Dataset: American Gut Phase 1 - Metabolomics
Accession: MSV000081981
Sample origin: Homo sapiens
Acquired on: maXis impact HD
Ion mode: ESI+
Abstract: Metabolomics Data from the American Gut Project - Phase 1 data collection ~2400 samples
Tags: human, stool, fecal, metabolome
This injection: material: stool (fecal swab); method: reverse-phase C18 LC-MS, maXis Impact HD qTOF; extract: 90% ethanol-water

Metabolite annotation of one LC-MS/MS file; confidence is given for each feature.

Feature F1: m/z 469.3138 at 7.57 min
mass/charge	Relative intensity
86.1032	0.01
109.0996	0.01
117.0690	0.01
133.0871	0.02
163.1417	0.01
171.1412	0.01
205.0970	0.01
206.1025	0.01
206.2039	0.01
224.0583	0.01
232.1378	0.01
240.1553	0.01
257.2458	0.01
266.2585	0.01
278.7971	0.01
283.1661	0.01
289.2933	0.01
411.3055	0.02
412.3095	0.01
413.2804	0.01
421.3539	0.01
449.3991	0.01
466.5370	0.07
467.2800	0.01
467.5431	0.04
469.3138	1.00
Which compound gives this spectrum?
Unassigned.

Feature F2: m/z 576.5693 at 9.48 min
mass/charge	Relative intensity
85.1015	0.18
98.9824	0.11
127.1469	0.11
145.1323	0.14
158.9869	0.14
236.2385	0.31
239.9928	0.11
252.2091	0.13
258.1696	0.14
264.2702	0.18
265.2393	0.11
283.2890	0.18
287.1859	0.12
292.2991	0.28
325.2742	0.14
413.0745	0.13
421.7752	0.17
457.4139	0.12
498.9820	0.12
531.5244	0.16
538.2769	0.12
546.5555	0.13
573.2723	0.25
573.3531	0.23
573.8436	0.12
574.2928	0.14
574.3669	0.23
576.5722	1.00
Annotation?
The ion is best explained as C38H74NO2+.
